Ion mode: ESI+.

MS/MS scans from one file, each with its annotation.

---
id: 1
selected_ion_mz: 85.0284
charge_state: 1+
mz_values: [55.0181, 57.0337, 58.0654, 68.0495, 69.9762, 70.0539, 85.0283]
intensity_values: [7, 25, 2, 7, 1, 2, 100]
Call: Ion formula C4H5O2+; adduct and structure open. Estimated probability 1.00.
Fragment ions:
  55.0181 C3H3O+
  57.0337 C3H5O+
  85.0283 C4H5O2+ precursor

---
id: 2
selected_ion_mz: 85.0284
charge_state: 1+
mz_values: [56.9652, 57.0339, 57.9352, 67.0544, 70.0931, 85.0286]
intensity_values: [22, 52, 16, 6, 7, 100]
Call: Ion formula C4H5O2+; adduct and structure open. Estimated probability 0.94.
Possible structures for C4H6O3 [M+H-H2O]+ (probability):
  14% Succinic acid semialdehyde, O=CCCC(=O)O
  7% Acetoacetic acid, CC(=O)CC(=O)O
  79% none of these
Fragment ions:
  57.0339 C3H5O+
  85.0286 C4H5O2+ precursor

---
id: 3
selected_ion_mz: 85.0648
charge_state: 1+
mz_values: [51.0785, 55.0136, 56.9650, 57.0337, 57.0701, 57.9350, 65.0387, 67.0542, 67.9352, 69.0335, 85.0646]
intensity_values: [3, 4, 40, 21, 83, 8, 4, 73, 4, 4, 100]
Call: C5H9O+; most likely C5H8O as [M+H]+. No structure assigned. Estimated probability 0.95.
Possible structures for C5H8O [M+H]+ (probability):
  42% Cyclopentanone, O=C1CCCC1
  58% none of these
Fragment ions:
  57.0337 C3H5O+
  57.0701 C4H9+
  67.0542 C5H7+
  69.0335 C4H5O+
  85.0646 C5H9O+ precursor

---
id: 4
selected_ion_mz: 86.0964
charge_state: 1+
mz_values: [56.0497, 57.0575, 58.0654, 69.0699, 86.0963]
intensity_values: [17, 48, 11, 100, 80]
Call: C5H12N+; most likely C5H11N as [M+H]+. No structure assigned. Estimated probability 0.82.
Fragment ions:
  56.0497 C3H6N+
  58.0654 C3H8N+
  69.0699 C5H9+
  86.0963 C5H12N+ precursor

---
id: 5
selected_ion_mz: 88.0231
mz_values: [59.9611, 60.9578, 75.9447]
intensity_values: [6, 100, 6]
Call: Not annotated.

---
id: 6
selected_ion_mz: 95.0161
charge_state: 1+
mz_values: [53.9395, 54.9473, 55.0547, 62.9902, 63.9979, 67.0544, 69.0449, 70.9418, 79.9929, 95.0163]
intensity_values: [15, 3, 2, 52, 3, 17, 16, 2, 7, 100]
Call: Ion formula C2H7O2S+; adduct and structure open. Estimated probability 0.95.
Fragment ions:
  62.9902 CH3OS+
  95.0163 C2H7O2S+ precursor

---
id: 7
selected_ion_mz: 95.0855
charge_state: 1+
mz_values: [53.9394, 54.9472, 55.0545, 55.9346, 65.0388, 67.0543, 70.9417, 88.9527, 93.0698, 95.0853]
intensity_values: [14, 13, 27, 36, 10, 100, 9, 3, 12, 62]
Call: Ion formula C7H11+; adduct and structure open. Estimated probability 0.99.
Fragment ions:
  55.0545 C4H7+
  65.0388 C5H5+
  67.0543 C5H7+
  95.0853 C7H11+ precursor

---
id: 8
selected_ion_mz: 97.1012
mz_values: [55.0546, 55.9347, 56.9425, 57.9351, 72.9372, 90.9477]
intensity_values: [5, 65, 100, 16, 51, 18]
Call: Not annotated.

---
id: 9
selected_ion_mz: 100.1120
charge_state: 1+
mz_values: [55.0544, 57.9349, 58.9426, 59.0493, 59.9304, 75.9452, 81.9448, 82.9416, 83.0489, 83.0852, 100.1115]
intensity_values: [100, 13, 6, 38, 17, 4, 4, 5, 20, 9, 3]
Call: Ion formula C6H14N+; adduct and structure open. Class: Organonitrogen compounds. Estimated probability 1.00.
Fragment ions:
  55.0544 C4H7+
  83.0852 C6H11+
  100.1115 C6H14N+ precursor

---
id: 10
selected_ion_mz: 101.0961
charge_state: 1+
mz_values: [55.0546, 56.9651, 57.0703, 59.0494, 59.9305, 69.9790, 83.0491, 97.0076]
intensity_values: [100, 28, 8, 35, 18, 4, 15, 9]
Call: C6H13O+; most likely C6H12O as [M+H]+. No structure assigned. Estimated probability 0.94.
Possible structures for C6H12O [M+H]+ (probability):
  27% 3-Hexen-1-ol, CCC=CCCO
  7% 1-hexen-3-ol, C=CC(O)CCC
  6% Methyl isobutyl ketone, CC(=O)CC(C)C
  5% 3-Methyl-1-penten-3-ol, C=CC(C)(O)CC
  55% none of these
Fragment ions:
  55.0546 C4H7+
  57.0703 C4H9+
  59.0494 C3H7O+

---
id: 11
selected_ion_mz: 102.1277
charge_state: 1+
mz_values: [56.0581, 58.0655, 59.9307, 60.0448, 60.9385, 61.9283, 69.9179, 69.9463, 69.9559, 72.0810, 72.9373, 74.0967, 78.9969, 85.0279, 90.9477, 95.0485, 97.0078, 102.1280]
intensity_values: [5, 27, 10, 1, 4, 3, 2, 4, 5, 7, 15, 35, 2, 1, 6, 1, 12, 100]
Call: C6H16N+; most likely C6H15N as [M+H]+. No structure assigned. Class: Organonitrogen compounds. Estimated probability 0.92.
Possible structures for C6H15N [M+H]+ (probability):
  32% Triethylamine, CCN(CC)CC
  28% hexylamine, CCCCCCN
  4% 1,3-Dimethylbutylamine, CC(C)CC(C)N
  36% none of these
Fragment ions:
  58.0655 C3H8N+
  72.0810 C4H10N+
  74.0967 C4H12N+
  102.1280 C6H16N+ precursor

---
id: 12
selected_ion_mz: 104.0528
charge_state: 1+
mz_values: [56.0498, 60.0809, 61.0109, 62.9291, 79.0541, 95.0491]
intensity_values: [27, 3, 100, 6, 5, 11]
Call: C4H10NS+; most likely C4H9NS as [M+H]+. No structure assigned. Estimated probability 0.97.
Possible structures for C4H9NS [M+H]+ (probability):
  15% CSCCC=N (in silico)
  8% 1-(methylsulfanylmethyl)aziridine, CSCN1CC1
  7% N-(methylsulfanylmethyl)ethenamine, C=CNCSC
  70% none of these
Fragment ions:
  56.0498 C3H6N+
  61.0109 C2H5S+

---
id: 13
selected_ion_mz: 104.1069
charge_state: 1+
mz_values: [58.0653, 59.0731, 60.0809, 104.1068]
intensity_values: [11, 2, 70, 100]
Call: [M]+ of C5H14NO: Choline, C[N+](C)(C)CCO. Class: Organonitrogen compounds. Estimated probability 0.93.
Possible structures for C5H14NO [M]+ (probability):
  93% Choline, C[N+](C)(C)CCO
  7% none of these
Fragment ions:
  58.0653 C3H8N+ dimethyliminium
  60.0809 C3H10N+ protonated trimethylamine
  104.1068 C5H14NO+ precursor

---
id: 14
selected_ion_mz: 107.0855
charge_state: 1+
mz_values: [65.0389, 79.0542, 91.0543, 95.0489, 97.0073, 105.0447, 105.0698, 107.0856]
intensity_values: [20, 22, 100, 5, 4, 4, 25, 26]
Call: Ion formula C8H11+; adduct and structure open. Estimated probability 1.00.
Fragment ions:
  65.0389 C5H5+
  79.0542 C6H7+
  91.0543 C7H7+
  107.0856 C8H11+ precursor

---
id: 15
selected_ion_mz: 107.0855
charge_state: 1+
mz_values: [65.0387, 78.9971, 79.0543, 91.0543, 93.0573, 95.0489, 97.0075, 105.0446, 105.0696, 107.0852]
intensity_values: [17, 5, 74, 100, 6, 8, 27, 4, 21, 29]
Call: Ion formula C8H11+; adduct and structure open. Estimated probability 1.00.
Possible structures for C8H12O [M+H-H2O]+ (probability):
  7% 2,5-dimethylcyclohexa-2,4-dien-1-ol, CC1=CC=C(C)C(O)C1
  6% 1,5-dimethylcyclohexa-2,4-dien-1-ol, CC1=CC=CC(C)(O)C1
  5% 1,4-dimethylcyclohexa-2,4-dien-1-ol, CC1=CCC(C)(O)C=C1
  82% none of these
Fragment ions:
  65.0387 C5H5+
  79.0543 C6H7+
  91.0543 C7H7+
  107.0852 C8H11+ precursor

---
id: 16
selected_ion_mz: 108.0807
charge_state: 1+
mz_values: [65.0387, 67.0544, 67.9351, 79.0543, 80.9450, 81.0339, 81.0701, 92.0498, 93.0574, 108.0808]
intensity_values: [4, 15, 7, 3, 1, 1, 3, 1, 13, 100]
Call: Ion formula C7H10N+; adduct and structure open. Class: Pyridines and derivatives. Estimated probability 1.00.
Fragment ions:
  65.0387 C5H5+
  67.0544 C5H7+
  79.0543 C6H7+
  81.0701 C6H9+
  92.0498 C6H6N+
  93.0574 C6H7N+•
  108.0808 C7H10N+ precursor

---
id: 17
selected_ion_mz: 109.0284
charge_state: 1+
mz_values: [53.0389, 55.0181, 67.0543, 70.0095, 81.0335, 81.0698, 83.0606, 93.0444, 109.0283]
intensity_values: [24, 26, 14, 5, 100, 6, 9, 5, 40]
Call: Ion formula C6H5O2+; adduct and structure open. Estimated probability 1.00.
Possible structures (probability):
  27% 1,4-benzoquinone, O=C1C=CC(=O)C=C1 as [M+H]+
  10% 5-Hydroxymethyl-2-furancarboxaldehyde, O=Cc1ccc(CO)o1 as [M+H-H2O]+
  6% 1,2-Benzoquinone, O=C1C=CC=CC1=O as [M+H]+
  57% none of these
Fragment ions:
  53.0389 C4H5+
  55.0181 C3H3O+
  81.0335 C5H5O+
  109.0283 C6H5O2+ precursor

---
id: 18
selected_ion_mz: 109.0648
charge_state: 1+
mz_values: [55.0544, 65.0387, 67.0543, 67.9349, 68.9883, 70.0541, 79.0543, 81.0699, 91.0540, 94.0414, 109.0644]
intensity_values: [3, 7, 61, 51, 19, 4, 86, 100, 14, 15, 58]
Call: C7H9O+; most likely C7H8O as [M+H]+. No structure assigned. Estimated probability 0.86.
Possible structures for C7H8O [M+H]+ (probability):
  11% Benzyl alcohol, OCc1ccccc1
  89% none of these
Fragment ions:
  65.0387 C5H5+
  67.0543 C5H7+
  79.0543 C6H7+
  81.0699 C6H9+
  91.0540 C7H7+
  94.0414 C6H6O+•
  109.0644 C7H9O+ precursor
